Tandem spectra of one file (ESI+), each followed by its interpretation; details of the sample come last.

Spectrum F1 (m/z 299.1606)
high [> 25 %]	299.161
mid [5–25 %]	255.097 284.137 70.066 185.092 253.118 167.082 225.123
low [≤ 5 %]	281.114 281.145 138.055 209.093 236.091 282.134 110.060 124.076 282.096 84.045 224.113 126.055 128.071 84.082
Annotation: Tentative composition C14H23N2O5+. (p = 0.75). RT 152 s.
Annotated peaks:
299.161 C14H23N2O5+ (precursor)
284.137 C13H20N2O5+•
282.134 C14H20NO5+ loss of NH3
255.097 C11H15N2O5+ loss of C3H8
253.118 C12H17N2O4+ loss of C2H6O
236.091 C12H14NO4+ loss of C2H9NO
225.123 C11H17N2O3+ loss of C3H6O2
209.093 C10H13N2O3+ loss of C4H10O2
185.092 C8H13N2O3+
167.082 C8H11N2O2+
138.055 C7H8NO2+
128.071 C6H10NO2+
126.055 C6H8NO2+
124.076 C7H10NO+
110.060 C6H8NO+
84.082 C5H10N+
84.045 C4H6NO+
70.066 C4H8N+

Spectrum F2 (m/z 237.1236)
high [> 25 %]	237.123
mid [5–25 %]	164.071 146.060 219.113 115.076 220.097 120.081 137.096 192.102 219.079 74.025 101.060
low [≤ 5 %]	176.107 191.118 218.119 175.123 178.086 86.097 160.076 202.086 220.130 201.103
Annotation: Ion formula C12H17N2O3+; adduct and structure open. (p = 1.00). RT 161 s.
Annotated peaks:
237.123 C12H17N2O3+ (precursor)
220.097 C12H14NO3+ loss of NH3
219.113 C12H15N2O2+ loss of H2O
202.086 C12H12NO2+ loss of H2O + NH3
201.103 C12H13N2O+ loss of 2 H2O
192.102 C11H14NO2+ loss of CH3NO
191.118 C11H15N2O+ loss of CH2O2
176.107 C11H14NO+ loss of CH3NO2
175.123 C11H15N2+ loss of CH2O3
164.071 C9H10NO2+ loss of C3H7NO
160.076 C10H10NO+ loss of C2H7NO2
146.060 C9H8NO+ loss of C3H9NO2
137.096 C9H13O+
120.081 C8H10N+
115.076 C6H11O2+
101.060 C5H9O2+
86.097 C5H12N+
74.025 C2H4NO2+

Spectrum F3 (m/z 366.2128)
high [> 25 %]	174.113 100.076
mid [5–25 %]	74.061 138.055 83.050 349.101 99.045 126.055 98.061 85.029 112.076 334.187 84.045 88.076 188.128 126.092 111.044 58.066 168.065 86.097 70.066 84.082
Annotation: Likely formula C16H31NO8 ([M+H]+, ion C16H32NO8+). Class: Organooxygen compounds. (p = 0.96). RT 152 s.
Annotated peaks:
334.187 C15H28NO7+ loss of CH4O
188.128 C9H18NO3+
174.113 C8H16NO3+
168.065 C8H10NO3+
138.055 C7H8NO2+
126.092 C7H12NO+
126.055 C6H8NO2+
112.076 C6H10NO+
111.044 C6H7O2+
100.076 C5H10NO+
99.045 C5H7O2+
98.061 C5H8NO+
88.076 C4H10NO+
86.097 C5H12N+
85.029 C4H5O2+
84.082 C5H10N+
84.045 C4H6NO+
83.050 C5H7O+
74.061 C3H8NO+
70.066 C4H8N+
58.066 C3H8N+

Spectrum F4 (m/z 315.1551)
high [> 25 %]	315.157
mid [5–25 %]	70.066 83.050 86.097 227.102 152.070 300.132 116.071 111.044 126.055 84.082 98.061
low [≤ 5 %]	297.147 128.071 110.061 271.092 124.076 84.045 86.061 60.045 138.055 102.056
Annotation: Likely formula C14H22N2O6 ([M+H]+, ion C14H23N2O6+). (p = 0.77). RT 141 s.
Annotated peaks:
315.157 C14H23N2O6+ (precursor)
300.132 C13H20N2O6+•
297.147 C14H21N2O5+ loss of H2O
271.092 C11H15N2O6+ loss of C3H8
227.102 C10H15N2O4+ loss of C4H8O2
138.055 C7H8NO2+
128.071 C6H10NO2+
126.055 C6H8NO2+
124.076 C7H10NO+
116.071 C5H10NO2+
111.044 C6H7O2+
110.061 C6H8NO+
102.056 C4H8NO2+
98.061 C5H8NO+
86.097 C5H12N+
86.061 C4H8NO+
84.082 C5H10N+
84.045 C4H6NO+
83.050 C5H7O+
70.066 C4H8N+
60.045 C2H6NO+

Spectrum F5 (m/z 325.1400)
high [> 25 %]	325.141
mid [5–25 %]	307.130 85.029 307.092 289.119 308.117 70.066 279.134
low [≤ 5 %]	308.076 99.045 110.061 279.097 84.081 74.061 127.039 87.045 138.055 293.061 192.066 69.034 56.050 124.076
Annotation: Ion formula C15H21N2O6+; adduct and structure open. (p = 0.94). RT 148 s.
Annotated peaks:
325.141 C15H21N2O6+ (precursor)
307.130 C15H19N2O5+ loss of H2O
289.119 C15H17N2O4+ loss of 2 H2O
279.134 C14H19N2O4+ loss of CH2O2
279.097 C13H15N2O5+ loss of C2H6O
192.066 C10H10NO3+
138.055 C7H8NO2+
127.039 C6H7O3+
124.076 C7H10NO+
110.061 C6H8NO+
99.045 C5H7O2+
87.045 C4H7O2+
85.029 C4H5O2+
84.081 C5H10N+
74.061 C3H8NO+
70.066 C4H8N+
69.034 C4H5O+
56.050 C3H6N+

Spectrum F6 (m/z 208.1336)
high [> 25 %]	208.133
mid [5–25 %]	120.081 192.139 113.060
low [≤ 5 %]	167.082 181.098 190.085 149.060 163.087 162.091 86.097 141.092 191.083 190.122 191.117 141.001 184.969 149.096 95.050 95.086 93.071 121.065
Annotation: Ion formula C12H18NO2+; adduct and structure open. (p = 1.00). RT 140 s.
Annotated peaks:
208.133 C12H18NO2+ (precursor)
149.096 C10H13O+ loss of C2H5NO
149.060 C9H9O2+ loss of C3H9N
141.092 C8H13O2+ loss of C4H5N
121.065 C8H9O+ loss of C4H9NO
120.081 C8H10N+ loss of C4H8O2
113.060 C6H9O2+ loss of C6H9N
95.086 C7H11+
95.050 C6H7O+
93.071 C7H9+
86.097 C5H12N+

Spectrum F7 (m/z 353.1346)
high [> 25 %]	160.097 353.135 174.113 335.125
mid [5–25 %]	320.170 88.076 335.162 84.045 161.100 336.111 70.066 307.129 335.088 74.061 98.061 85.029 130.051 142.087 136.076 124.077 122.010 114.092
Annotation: Ion formula C16H21N2O7+; adduct and structure open. (p = 0.98). RT 167 s.
Annotated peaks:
353.135 C16H21N2O7+ (precursor)
336.111 C16H18NO7+ loss of NH3
335.125 C16H19N2O6+ loss of H2O
307.129 C15H19N2O5+ loss of CH2O2
174.113 C8H16NO3+
160.097 C7H14NO3+
142.087 C7H12NO2+
136.076 C8H10NO+
130.051 C5H8NO3+
124.077 C7H10NO+
122.010 C2H4NO5+
114.092 C6H12NO+
98.061 C5H8NO+
88.076 C4H10NO+
85.029 C4H5O2+
84.045 C4H6NO+
74.061 C3H8NO+
70.066 C4H8N+

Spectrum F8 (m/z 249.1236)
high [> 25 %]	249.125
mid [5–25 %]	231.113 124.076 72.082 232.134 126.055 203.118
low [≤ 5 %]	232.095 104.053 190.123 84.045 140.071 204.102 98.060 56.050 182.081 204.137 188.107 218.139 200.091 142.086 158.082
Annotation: Tentative composition C13H17N2O3+. (p = 0.75). RT 151 s.
Annotated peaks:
249.125 C13H17N2O3+ (precursor)
231.113 C13H15N2O2+ loss of H2O
204.102 C12H14NO2+ loss of CH3NO
203.118 C12H15N2O+ loss of CH2O2
190.123 C12H16NO+ loss of CHNO2
188.107 C12H14NO+ loss of CH3NO2
182.081 C9H12NO3+ loss of C4H5N
158.082 C7H12NO3+ loss of C6H5N
142.086 C7H12NO2+
140.071 C7H10NO2+
126.055 C6H8NO2+
124.076 C7H10NO+
98.060 C5H8NO+
84.045 C4H6NO+
72.082 C4H10N+
56.050 C3H6N+

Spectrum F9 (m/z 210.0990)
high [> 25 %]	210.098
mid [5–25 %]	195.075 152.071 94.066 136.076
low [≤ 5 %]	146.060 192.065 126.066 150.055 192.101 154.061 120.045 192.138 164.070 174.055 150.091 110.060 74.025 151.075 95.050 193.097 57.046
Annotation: Likely formula C8H11N5O2 ([M+H]+, ion C8H12N5O2+). (p = 0.96). RT 156 s.
Annotated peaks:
210.098 C8H12N5O2+ (precursor)
195.075 C7H9N5O2+•
192.065 C8H8N4O2+•
174.055 C8H6N4O+•
164.070 C7H8N4O+•
154.061 C6H8N3O2+ loss of C2H4N2
151.075 C7H9N3O+•
150.091 C7H10N4+•
146.060 C7H6N4+•
126.066 C5H8N3O+ loss of C3H4N2O
110.060 C6H8NO+
94.066 C6H8N+
74.025 C2H4NO2+
57.046 C2H5N2+

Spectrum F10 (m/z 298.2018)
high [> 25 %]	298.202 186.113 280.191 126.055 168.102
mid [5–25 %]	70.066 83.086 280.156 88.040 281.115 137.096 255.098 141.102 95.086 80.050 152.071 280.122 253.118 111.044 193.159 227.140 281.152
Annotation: Likely formula C16H27NO4 ([M+H]+, ion C16H28NO4+). (p = 0.78). RT 164 s.
Annotated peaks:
298.202 C16H28NO4+ (precursor)
280.191 C16H26NO3+ loss of H2O
193.159 C13H21O+
186.113 C9H16NO3+
168.102 C9H14NO2+
152.071 C8H10NO2+
137.096 C9H13O+
126.055 C6H8NO2+
111.044 C6H7O2+
95.086 C7H11+
88.040 C3H6NO2+
83.086 C6H11+
80.050 C5H6N+
70.066 C4H8N+

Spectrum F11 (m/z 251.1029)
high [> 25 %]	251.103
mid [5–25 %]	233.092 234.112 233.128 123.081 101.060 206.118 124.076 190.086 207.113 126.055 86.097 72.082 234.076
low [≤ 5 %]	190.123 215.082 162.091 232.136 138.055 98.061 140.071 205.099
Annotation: Ion formula C12H15N2O4+; adduct and structure open. (p = 1.00). RT 152 s.
Annotated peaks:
251.103 C12H15N2O4+ (precursor)
234.076 C12H12NO4+ loss of NH3
233.092 C12H13N2O3+ loss of H2O
215.082 C12H11N2O2+ loss of 2 H2O
207.113 C11H15N2O2+ loss of CO2
205.099 C11H13N2O2+ loss of CH2O2
190.086 C11H12NO2+ loss of CH3NO2
162.091 C10H12NO+ loss of C2H3NO3
140.071 C7H10NO2+
138.055 C7H8NO2+
126.055 C6H8NO2+
124.076 C7H10NO+
101.060 C5H9O2+
98.061 C5H8NO+
72.082 C4H10N+

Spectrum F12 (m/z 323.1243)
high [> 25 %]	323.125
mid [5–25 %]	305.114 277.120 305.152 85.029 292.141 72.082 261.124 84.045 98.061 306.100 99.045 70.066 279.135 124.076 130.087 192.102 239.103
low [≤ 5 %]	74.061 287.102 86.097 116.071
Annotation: Ion formula C15H19N2O6+; adduct and structure open. (p = 0.90). RT 148 s.
Ranked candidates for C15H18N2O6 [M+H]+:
Dietziamide B, CC=C1NC(=O)C(C(C2=C(O)C(=CC)NC2=O)C(O)CO)=C1O: 0.08
O=C(O)C1=NC(C(=O)O)CC(C=CN2CCCCC2C(=O)O)=C1 (in silico): 0.04
none of these: 0.88
Annotated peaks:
323.125 C15H19N2O6+ (precursor)
305.114 C15H17N2O5+ loss of H2O
287.102 C15H15N2O4+ loss of 2 H2O
279.135 C14H19N2O4+ loss of CO2
277.120 C14H17N2O4+ loss of CH2O2
261.124 C14H17N2O3+ loss of CH2O3
239.103 C11H15N2O4+ loss of C4H4O2
192.102 C11H14NO2+
130.087 C6H12NO2+
124.076 C7H10NO+
116.071 C5H10NO2+
99.045 C5H7O2+
98.061 C5H8NO+
86.097 C5H12N+
85.029 C4H5O2+
84.045 C4H6NO+
74.061 C3H8NO+
72.082 C4H10N+
70.066 C4H8N+

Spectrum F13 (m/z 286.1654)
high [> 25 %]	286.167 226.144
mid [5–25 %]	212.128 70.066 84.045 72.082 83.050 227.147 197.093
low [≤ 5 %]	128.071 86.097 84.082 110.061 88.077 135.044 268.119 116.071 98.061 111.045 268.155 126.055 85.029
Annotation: Ion formula C14H24NO5+; adduct and structure open. (p = 0.99). RT 142 s.
Annotated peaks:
286.167 C14H24NO5+ (precursor)
268.155 C14H22NO4+ loss of H2O
226.144 C12H20NO3+ loss of C2H4O2
212.128 C11H18NO3+ loss of C3H6O2
135.044 C8H7O2+
128.071 C6H10NO2+
126.055 C6H8NO2+
116.071 C5H10NO2+
111.045 C6H7O2+
110.061 C6H8NO+
98.061 C5H8NO+
88.077 C4H10NO+
86.097 C5H12N+
85.029 C4H5O2+
84.082 C5H10N+
84.045 C4H6NO+
83.050 C5H7O+
72.082 C4H10N+
70.066 C4H8N+

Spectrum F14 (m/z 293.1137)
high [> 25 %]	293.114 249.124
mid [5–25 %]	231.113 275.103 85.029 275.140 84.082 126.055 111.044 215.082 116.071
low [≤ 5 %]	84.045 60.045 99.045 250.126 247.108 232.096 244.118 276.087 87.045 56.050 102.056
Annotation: Ion formula C14H17N2O5+; adduct and structure open. (p = 0.99). RT 144 s.
Annotated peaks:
293.114 C14H17N2O5+ (precursor)
276.087 C14H14NO5+ loss of NH3
275.103 C14H15N2O4+ loss of H2O
249.124 C13H17N2O3+ loss of CO2
247.108 C13H15N2O3+ loss of CH2O2
232.096 C13H14NO3+ loss of CH3NO2
231.113 C13H15N2O2+ loss of CH2O3
215.082 C12H11N2O2+ loss of C2H6O3
126.055 C6H8NO2+
116.071 C5H10NO2+
111.044 C6H7O2+
102.056 C4H8NO2+
99.045 C5H7O2+
87.045 C4H7O2+
85.029 C4H5O2+
84.082 C5H10N+
84.045 C4H6NO+
60.045 C2H6NO+
56.050 C3H6N+

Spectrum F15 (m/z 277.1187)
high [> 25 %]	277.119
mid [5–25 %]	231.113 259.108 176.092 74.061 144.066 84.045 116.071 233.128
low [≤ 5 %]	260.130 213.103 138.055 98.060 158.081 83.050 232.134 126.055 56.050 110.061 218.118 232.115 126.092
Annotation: Ion formula C14H17N2O4+; adduct and structure open. (p = 0.99). RT 156 s.
Annotated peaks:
277.119 C14H17N2O4+ (precursor)
259.108 C14H15N2O3+ loss of H2O
233.128 C13H17N2O2+ loss of CO2
231.113 C13H15N2O2+ loss of CH2O2
218.118 C13H16NO2+ loss of CHNO2
213.103 C13H13N2O+ loss of CH2O2 + H2O
158.081 C7H12NO3+
144.066 C6H10NO3+
138.055 C7H8NO2+
126.092 C7H12NO+
126.055 C6H8NO2+
116.071 C5H10NO2+
110.061 C6H8NO+
98.060 C5H8NO+
84.045 C4H6NO+
83.050 C5H7O+
74.061 C3H8NO+
56.050 C3H6N+

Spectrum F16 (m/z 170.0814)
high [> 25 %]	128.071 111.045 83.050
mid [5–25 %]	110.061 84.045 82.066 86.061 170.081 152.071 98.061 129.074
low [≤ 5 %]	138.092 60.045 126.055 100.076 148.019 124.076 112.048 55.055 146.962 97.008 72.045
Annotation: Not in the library, but it fragments like 2-Acetamidophenol (CC(=O)Nc1ccccc1O) offset by +18.0106 = +H2O. That gives C8H12NO3+. Treat the relationship as a lead only. RT 144 s.
Annotated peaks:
170.081 C8H12NO3+ (precursor)
152.071 C8H10NO2+ loss of H2O
128.071 C6H10NO2+ loss of C2H2O
111.045 C6H7O2+ loss of C2H5NO
110.061 C6H8NO+ loss of C2H4O2
100.076 C5H10NO+ loss of C3H2O2
98.061 C5H8NO+ loss of C3H4O2
83.050 C5H7O+ loss of C3H5NO2
82.066 C5H8N+ loss of C3H4O3

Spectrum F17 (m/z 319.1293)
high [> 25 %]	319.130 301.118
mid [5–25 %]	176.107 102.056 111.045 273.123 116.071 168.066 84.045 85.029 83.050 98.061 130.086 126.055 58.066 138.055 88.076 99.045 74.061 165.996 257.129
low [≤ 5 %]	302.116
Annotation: Tentative composition C16H19N2O5+. (p = 0.59). RT 147 s.
Annotated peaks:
319.130 C16H19N2O5+ (precursor)
301.118 C16H17N2O4+ loss of H2O
273.123 C15H17N2O3+ loss of CH2O2
257.129 C15H17N2O2+ loss of CH2O3
168.066 C8H10NO3+
138.055 C7H8NO2+
130.086 C6H12NO2+
126.055 C6H8NO2+
116.071 C5H10NO2+
111.045 C6H7O2+
102.056 C4H8NO2+
99.045 C5H7O2+
98.061 C5H8NO+
88.076 C4H10NO+
85.029 C4H5O2+
84.045 C4H6NO+
83.050 C5H7O+
74.061 C3H8NO+
58.066 C3H8N+

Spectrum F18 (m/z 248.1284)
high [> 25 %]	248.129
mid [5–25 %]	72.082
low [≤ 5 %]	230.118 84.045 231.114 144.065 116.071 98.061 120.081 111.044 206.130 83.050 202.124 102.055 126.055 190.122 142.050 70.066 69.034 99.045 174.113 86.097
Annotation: Ion formula C14H18NO3+; adduct and structure open. (p = 0.98). RT 142 s.
Annotated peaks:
248.129 C14H18NO3+ (precursor)
230.118 C14H16NO2+ loss of H2O
206.130 C13H18O2+•
202.124 C13H16NO+ loss of CH2O2
190.122 C12H16NO+ loss of C2H2O2
144.065 C6H10NO3+
142.050 C6H8NO3+
126.055 C6H8NO2+
120.081 C8H10N+
116.071 C5H10NO2+
111.044 C6H7O2+
102.055 C4H8NO2+
99.045 C5H7O2+
98.061 C5H8NO+
86.097 C5H12N+
84.045 C4H6NO+
83.050 C5H7O+
72.082 C4H10N+
70.066 C4H8N+
69.034 C4H5O+

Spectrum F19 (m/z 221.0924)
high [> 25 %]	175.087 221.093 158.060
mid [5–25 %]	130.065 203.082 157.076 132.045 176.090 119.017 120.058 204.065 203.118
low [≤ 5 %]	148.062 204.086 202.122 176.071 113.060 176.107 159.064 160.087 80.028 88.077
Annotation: Ion formula C11H13N2O3+; adduct and structure open. (p = 1.00). RT 165 s.
Annotated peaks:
221.093 C11H13N2O3+ (precursor)
203.082 C11H11N2O2+ loss of H2O
175.087 C10H11N2O+ loss of CH2O2
158.060 C10H8NO+ loss of CH5NO2
157.076 C10H9N2+ loss of CH2O2 + H2O
132.045 C8H6NO+ loss of C3H7NO2
130.065 C9H8N+ loss of C2H5NO3

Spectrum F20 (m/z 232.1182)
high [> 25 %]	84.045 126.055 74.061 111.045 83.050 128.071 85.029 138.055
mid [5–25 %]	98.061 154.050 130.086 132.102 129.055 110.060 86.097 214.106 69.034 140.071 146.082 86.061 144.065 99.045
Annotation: Ion formula C10H18NO5+; adduct and structure open. (p = 0.99). RT 134 s.
Annotated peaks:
154.050 C7H8NO3+ loss of C3H10O2
146.082 C6H12NO3+ loss of C4H6O2
144.065 C6H10NO3+ loss of C4H8O2
140.071 C7H10NO2+ loss of C3H8O3
138.055 C7H8NO2+ loss of C3H10O3
132.102 C6H14NO2+
130.086 C6H12NO2+
129.055 C6H9O3+
128.071 C6H10NO2+
126.055 C6H8NO2+
111.045 C6H7O2+
110.060 C6H8NO+
99.045 C5H7O2+
98.061 C5H8NO+
86.097 C5H12N+
86.061 C4H8NO+
85.029 C4H5O2+
84.045 C4H6NO+
83.050 C5H7O+
74.061 C3H8NO+
69.034 C4H5O+

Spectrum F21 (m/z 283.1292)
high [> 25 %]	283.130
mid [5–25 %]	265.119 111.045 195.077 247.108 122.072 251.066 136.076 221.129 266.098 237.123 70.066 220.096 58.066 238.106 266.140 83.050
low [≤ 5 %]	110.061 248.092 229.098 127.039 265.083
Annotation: Ion formula C13H19N2O5+; adduct and structure open. (p = 0.97). RT 146 s.
Annotated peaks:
283.130 C13H19N2O5+ (precursor)
265.119 C13H17N2O4+ loss of H2O
248.092 C13H14NO4+ loss of H2O + NH3
247.108 C13H15N2O3+ loss of 2 H2O
229.098 C13H13N2O2+ loss of 3 H2O
221.129 C12H17N2O2+ loss of CH2O3
195.077 C9H11N2O3+ loss of C4H8O2
136.076 C8H10NO+
127.039 C6H7O3+
111.045 C6H7O2+
110.061 C6H8NO+
83.050 C5H7O+
70.066 C4H8N+
58.066 C3H8N+

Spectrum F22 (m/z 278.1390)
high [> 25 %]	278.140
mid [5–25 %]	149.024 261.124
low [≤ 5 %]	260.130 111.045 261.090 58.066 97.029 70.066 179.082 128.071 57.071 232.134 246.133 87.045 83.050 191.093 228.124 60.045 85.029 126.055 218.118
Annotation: Ion formula C15H20NO4+; adduct and structure open. (p = 0.98). RT 135 s.
Annotated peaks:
278.140 C15H20NO4+ (precursor)
260.130 C15H18NO3+ loss of H2O
232.134 C14H18NO2+ loss of CH2O2
228.124 C11H18NO4+ loss of C4H2
218.118 C13H16NO2+ loss of C2H4O2
149.024 C8H5O3+
128.071 C6H10NO2+
126.055 C6H8NO2+
111.045 C6H7O2+
97.029 C5H5O2+
87.045 C4H7O2+
85.029 C4H5O2+
83.050 C5H7O+
70.066 C4H8N+
60.045 C2H6NO+
58.066 C3H8N+
57.071 C4H9+

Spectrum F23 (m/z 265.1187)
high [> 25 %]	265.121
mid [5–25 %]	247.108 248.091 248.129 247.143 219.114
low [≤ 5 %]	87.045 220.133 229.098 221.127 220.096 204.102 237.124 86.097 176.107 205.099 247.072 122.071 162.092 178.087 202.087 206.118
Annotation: Ion formula C13H17N2O4+; adduct and structure open. (p = 0.96). RT 160 s.
Ranked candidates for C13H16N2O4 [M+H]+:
COc1ccc(C2=NNC(=O)CC2CO)cc1OC: 0.17
none of these: 0.83
Annotated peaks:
265.121 C13H17N2O4+ (precursor)
247.108 C13H15N2O3+ loss of H2O
237.124 C12H17N2O3+ loss of CO
229.098 C13H13N2O2+ loss of 2 H2O
219.114 C12H15N2O2+ loss of CH2O2
206.118 C12H16NO2+ loss of CHNO2
205.099 C11H13N2O2+ loss of C2H4O2
204.102 C12H14NO2+ loss of CH3NO2
202.087 C12H12NO2+ loss of CH5NO2
178.087 C10H12NO2+ loss of C3H5NO2
176.107 C11H14NO+ loss of C2H3NO3
162.092 C10H12NO+
87.045 C4H7O2+
86.097 C5H12N+

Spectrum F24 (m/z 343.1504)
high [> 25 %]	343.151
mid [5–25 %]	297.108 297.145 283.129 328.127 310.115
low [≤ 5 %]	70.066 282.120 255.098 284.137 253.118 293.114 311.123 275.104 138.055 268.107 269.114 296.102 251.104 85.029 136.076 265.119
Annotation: Likely formula C15H22N2O7 ([M+H]+, ion C15H23N2O7+). Class: Carboxylic acids and derivatives. (p = 0.96). RT 135 s.
Annotated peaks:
343.151 C15H23N2O7+ (precursor)
328.127 C14H20N2O7+•
310.115 C14H18N2O6+•
297.145 C14H21N2O5+ loss of CH2O2
297.108 C13H17N2O6+ loss of C2H6O
296.102 C13H16N2O6+•
293.114 C14H17N2O5+ loss of CH6O2
284.137 C13H20N2O5+•
283.129 C13H19N2O5+ loss of C2H4O2
275.104 C14H15N2O4+ loss of CH8O3
269.114 C12H17N2O5+ loss of C3H6O2
268.107 C12H16N2O5+•
265.119 C13H17N2O4+ loss of C2H6O3
255.098 C11H15N2O5+ loss of C4H8O2
253.118 C12H17N2O4+ loss of C3H6O3
251.104 C12H15N2O4+ loss of C3H8O3
138.055 C7H8NO2+
136.076 C8H10NO+
85.029 C4H5O2+
70.066 C4H8N+

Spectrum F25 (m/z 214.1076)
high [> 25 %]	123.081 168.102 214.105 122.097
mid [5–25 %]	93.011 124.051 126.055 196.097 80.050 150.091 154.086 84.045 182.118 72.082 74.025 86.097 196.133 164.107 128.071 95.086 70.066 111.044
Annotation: C10H15NO4, [M+H]+: kainic acid or an isomer (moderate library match). C=C(C)C1CNC(C(=O)O)C1CC(=O)O. Belongs to Carboxylic acids and derivatives. RT 151 s.
Annotated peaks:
196.097 C10H14NO3+ loss of H2O
168.102 C9H14NO2+ loss of CH2O2
154.086 C8H12NO2+ loss of C2H4O2
150.091 C9H12NO+ loss of CH2O2 + H2O
128.071 C6H10NO2+ loss of C4H6O2
126.055 C6H8NO2+ loss of C4H8O2
122.097 C8H12N+ loss of C2H4O4
111.044 C6H7O2+
95.086 C7H11+
86.097 C5H12N+
84.045 C4H6NO+
80.050 C5H6N+

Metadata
Listed for the study as a whole: Synechococcus, environmental samples
Instrument: Q Exactive
This injection: material: marine DOM; method: Pos mode, MS2
Dataset: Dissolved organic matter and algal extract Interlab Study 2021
